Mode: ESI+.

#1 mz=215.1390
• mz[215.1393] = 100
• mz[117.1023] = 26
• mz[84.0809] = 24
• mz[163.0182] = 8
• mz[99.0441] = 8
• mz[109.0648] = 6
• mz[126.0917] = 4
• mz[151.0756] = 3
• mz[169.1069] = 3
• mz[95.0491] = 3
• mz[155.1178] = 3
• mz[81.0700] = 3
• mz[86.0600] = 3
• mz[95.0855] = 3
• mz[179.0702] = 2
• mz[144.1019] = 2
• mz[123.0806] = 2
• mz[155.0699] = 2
C10H19N2O3+; most likely C10H18N2O3 as [M+H]+. No structure assigned. Retention 1.7 min.
Annotated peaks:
  215.1393: C10H19N2O3+ (precursor)
  155.1178: C8H15N2O+
  155.0699: C8H11O3+
  151.0756: C9H11O2+
  144.1019: C7H14NO2+
  126.0917: C7H12NO+
  123.0806: C8H11O+
  117.1023: C5H13N2O+
  109.0648: C7H9O+
  99.0441: C5H7O2+
  95.0855: C7H11+
  95.0491: C6H7O+
  86.0600: C4H8NO+
  84.0809: C5H10N+
  81.0700: C6H9+

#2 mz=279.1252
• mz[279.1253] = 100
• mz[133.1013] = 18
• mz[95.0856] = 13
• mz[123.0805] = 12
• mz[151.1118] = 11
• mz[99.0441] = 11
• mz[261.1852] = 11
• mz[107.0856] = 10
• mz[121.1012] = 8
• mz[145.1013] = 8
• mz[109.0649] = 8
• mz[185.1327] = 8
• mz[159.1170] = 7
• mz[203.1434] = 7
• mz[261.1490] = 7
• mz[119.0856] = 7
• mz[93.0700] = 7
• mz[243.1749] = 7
C11H20N4NaOS+; most likely C11H20N4OS as [M+Na]+. No structure assigned. This ion alone may not settle the call. Retention 8.4 min.
Annotated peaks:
  279.1253: C11H20N4NaOS+ (precursor)
  123.0805: C8H11O+
  119.0856: C9H11+
  109.0649: C7H9O+
  107.0856: C8H11+
  95.0856: C7H11+
  93.0700: C7H9+

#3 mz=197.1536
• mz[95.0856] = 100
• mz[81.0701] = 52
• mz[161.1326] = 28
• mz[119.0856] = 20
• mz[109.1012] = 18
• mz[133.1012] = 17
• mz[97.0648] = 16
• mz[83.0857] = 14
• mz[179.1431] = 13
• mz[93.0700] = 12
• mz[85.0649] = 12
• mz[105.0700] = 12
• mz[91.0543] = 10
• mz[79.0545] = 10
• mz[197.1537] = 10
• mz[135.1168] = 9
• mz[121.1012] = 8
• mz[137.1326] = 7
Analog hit: 10-Hydroxydecanoic acid | O=C(O)CCCCCCCCCO | [M+H-H2O]+ | delta +26.0157 | +C2H2. 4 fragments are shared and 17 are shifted. Ion formula C12H21O2+. Most simply C2H2 more (two carbons and a double bond), position undetermined. The scaffold is a hypothesis. Retention 8.7 min.
Annotated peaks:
  197.1537: C12H21O2+ (precursor)
  179.1431: C12H19O+
  161.1326: C12H17+
  137.1326: C10H17+
  135.1168: C10H15+
  133.1012: C10H13+
  119.0856: C9H11+
  109.1012: C8H13+
  105.0700: C8H9+
  97.0648: C6H9O+
  95.0856: C7H11+
  93.0700: C7H9+
  91.0543: C7H7+
  85.0649: C5H9O+
  83.0857: C6H11+
  81.0701: C6H9+
  79.0545: C6H7+

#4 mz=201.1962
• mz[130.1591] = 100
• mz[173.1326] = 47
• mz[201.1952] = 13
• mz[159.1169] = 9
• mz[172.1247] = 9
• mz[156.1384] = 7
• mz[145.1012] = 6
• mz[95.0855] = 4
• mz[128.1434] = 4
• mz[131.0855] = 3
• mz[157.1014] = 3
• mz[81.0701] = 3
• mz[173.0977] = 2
C11H25N2O+; most likely C11H24N2O as [M+H]+. No structure assigned. Retention 9.0 min.
Annotated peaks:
  201.1952: C11H25N2O+ (precursor)
  156.1384: C9H18NO+
  130.1591: C8H20N+
  128.1434: C8H18N+
  95.0855: C7H11+

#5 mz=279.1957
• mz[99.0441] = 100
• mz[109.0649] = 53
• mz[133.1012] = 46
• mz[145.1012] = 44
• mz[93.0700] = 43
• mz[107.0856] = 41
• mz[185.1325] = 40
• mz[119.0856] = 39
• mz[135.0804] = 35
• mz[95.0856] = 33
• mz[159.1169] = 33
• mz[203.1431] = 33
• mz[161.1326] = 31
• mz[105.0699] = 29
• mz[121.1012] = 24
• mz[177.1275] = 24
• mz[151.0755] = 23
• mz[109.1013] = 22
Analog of Rupestonic acid (C=C(C(=O)O)C1CCC(C)C2CC(=O)C(C)=C2C1); mass difference +30.0470, +C2H6. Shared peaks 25, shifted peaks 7. So [M+H]+ of C17H26O3. The link is tentative. Retention 9.2 min.
Annotated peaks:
  203.1431: C14H19O+
  185.1325: C14H17+
  177.1275: C12H17O+
  161.1326: C12H17+
  159.1169: C12H15+
  145.1012: C11H13+
  135.0804: C9H11O+
  133.1012: C10H13+
  119.0856: C9H11+
  109.1013: C8H13+
  109.0649: C7H9O+
  107.0856: C8H11+
  105.0699: C8H9+
  95.0856: C7H11+
  93.0700: C7H9+

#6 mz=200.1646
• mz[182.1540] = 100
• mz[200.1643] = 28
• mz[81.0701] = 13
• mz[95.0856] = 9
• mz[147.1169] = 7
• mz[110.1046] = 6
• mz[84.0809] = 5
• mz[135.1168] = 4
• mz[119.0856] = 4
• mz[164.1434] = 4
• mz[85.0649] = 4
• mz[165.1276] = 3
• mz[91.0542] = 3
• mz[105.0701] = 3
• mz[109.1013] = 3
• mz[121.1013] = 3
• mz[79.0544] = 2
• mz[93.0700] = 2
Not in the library, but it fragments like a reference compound (CCCC(C)CC(CN)CC(=O)O) offset by +12.0000 = +C. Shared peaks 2, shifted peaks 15. Ion C11H22NO2+, neutral C11H21NO2. The formula is firmer than the structure. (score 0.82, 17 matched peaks). Retention 9.3 min.
Annotated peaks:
  200.1643: C11H22NO2+ (precursor)
  182.1540: C11H20NO+
  165.1276: C11H17O+
  164.1434: C11H18N+
  147.1169: C11H15+
  135.1168: C10H15+
  119.0856: C9H11+
  109.1013: C8H13+
  105.0701: C8H9+
  95.0856: C7H11+
  93.0700: C7H9+
  91.0542: C7H7+
  85.0649: C5H9O+
  81.0701: C6H9+
  79.0544: C6H7+

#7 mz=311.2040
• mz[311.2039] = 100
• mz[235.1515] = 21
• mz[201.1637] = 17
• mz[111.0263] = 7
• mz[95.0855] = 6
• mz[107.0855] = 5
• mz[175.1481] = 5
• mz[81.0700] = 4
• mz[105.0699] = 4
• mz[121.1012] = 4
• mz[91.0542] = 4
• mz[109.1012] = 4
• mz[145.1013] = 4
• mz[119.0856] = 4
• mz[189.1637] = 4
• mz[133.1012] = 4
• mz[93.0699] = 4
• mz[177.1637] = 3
The ion is best explained as C18H31O2S+. Retention 9.6 min.
Annotated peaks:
  311.2039: C18H31O2S+ (precursor)
  235.1515: C15H23S+
  201.1637: C15H21+
  189.1637: C14H21+
  177.1637: C13H21+
  175.1481: C13H19+
  145.1013: C11H13+
  133.1012: C10H13+
  119.0856: C9H11+
  111.0263: C6H7S+
  109.1012: C8H13+
  107.0855: C8H11+
  105.0699: C8H9+
  95.0855: C7H11+
  93.0699: C7H9+
  91.0542: C7H7+
  81.0700: C6H9+

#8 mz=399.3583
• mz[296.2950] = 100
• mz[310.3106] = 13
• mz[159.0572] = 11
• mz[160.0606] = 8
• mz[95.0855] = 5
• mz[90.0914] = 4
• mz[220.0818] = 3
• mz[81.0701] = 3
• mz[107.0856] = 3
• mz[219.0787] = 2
Tentative composition C23H47N2O3+. Likely class: Carboxylic acids and derivatives. Retention 10.2 min.
Annotated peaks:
  310.3106: C20H40NO+
  296.2950: C19H38NO+
  95.0855: C7H11+
Structure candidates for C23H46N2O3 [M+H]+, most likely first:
  pendecamaine, CCCCCCCCCCCCCCCC(=O)NCCC[N+](C)(C)CC(=O)[O-], p=0.47
  none of these, p=0.53

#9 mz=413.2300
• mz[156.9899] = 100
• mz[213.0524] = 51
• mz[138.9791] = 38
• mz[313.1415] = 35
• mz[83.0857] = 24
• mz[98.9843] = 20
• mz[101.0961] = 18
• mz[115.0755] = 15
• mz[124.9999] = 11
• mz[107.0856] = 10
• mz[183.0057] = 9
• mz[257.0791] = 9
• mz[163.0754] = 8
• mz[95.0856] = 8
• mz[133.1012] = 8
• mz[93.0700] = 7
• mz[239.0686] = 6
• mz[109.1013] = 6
C18H38O8P+; most likely C18H37O8P as [M+H]+. No structure assigned. Retention 10.5 min.
Annotated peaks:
  313.1415: C12H26O7P+
  257.0791: C8H18O7P+
  239.0686: C8H16O6P+
  213.0524: C6H14O6P+
  183.0057: C4H8O6P+
  163.0754: C10H11O2+
  156.9899: C2H6O6P+
  138.9791: C2H4O5P+
  133.1012: C10H13+
  124.9999: C2H6O4P+
  115.0755: C6H11O2+
  109.1013: C8H13+
  107.0856: C8H11+
  101.0961: C6H13O+
  98.9843: H4O4P+
  95.0856: C7H11+
  93.0700: C7H9+
  83.0857: C6H11+
Structure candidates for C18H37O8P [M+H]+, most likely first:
  CCCCOCCOP(=O)(OCCOCCCC)OCC(=O)OCCCC (in silico), p=0.17
  none of these, p=0.83

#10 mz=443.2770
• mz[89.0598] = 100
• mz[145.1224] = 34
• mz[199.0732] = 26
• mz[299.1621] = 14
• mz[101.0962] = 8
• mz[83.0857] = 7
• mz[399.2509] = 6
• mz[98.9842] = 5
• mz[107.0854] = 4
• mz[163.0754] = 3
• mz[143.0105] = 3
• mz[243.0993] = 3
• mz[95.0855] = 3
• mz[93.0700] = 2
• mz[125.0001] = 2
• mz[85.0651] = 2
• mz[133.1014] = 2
C20H44O8P+; most likely C20H43O8P as [M+H]+. No structure assigned. Likely class: Organic phosphoric acids and derivatives. Retention 10.5 min.
Annotated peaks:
  399.2509: C18H40O7P+
  299.1621: C12H28O6P+
  199.0732: C6H16O5P+
  145.1224: C8H17O2+
  101.0962: C6H13O+
  98.9842: H4O4P+
  89.0598: C4H9O2+
  83.0857: C6H11+
Structure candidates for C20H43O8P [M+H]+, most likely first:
  CCCCOCCOCCOP(=O)(OCCOCCCC)OCCOCCCC (in silico), p=0.09
  CCCCOCCOCCOP(=O)(OCCCC)OCCOCCOCCCC (in silico), p=0.08
  none of these, p=0.83

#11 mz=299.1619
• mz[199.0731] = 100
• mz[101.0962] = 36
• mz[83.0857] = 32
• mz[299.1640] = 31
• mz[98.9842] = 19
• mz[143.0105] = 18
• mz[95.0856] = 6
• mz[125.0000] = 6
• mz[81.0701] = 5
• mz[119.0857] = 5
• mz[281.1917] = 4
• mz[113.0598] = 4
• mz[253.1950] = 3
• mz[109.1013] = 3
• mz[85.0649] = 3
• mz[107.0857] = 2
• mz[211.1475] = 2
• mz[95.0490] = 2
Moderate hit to Bis(2-butoxyethyl) hydrogen phosphate, C(COP(=O)(O)OCCOCCCC)OCCCC; C12H27O6P as [M+H]+. The formula is firmer than the structure. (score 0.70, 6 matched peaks). Retention 10.5 min.
Annotated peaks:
  299.1640: C12H28O6P+ (precursor)
  199.0731: C6H16O5P+
  143.0105: C2H8O5P+
  101.0962: C6H13O+
  98.9842: H4O4P+
  83.0857: C6H11+

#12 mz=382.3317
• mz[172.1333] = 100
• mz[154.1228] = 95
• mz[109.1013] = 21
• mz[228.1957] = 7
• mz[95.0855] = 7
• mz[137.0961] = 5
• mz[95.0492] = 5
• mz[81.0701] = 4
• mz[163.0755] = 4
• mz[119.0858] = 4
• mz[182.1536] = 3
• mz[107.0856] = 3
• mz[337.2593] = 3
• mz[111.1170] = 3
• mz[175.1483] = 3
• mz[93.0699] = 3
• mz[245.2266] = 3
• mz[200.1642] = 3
Level 3: related to the [M+H]+ ion of GABA-C14:0, CCCCCCCCCCCCCC(=O)NCCCC(=O)O, with +C5H8 (+68.0626 Da). (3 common, 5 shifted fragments) So [M+H]+ of C23H43NO3. The scaffold is a hypothesis. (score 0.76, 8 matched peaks). Retention 11.1 min.
Annotated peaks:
  172.1333: C9H18NO2+
  154.1228: C9H16NO+
  137.0961: C9H13O+
  109.1013: C8H13+
  95.0855: C7H11+
  81.0701: C6H9+

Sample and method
Source given for the study: environmental samples
MS platform: Q Exactive
Study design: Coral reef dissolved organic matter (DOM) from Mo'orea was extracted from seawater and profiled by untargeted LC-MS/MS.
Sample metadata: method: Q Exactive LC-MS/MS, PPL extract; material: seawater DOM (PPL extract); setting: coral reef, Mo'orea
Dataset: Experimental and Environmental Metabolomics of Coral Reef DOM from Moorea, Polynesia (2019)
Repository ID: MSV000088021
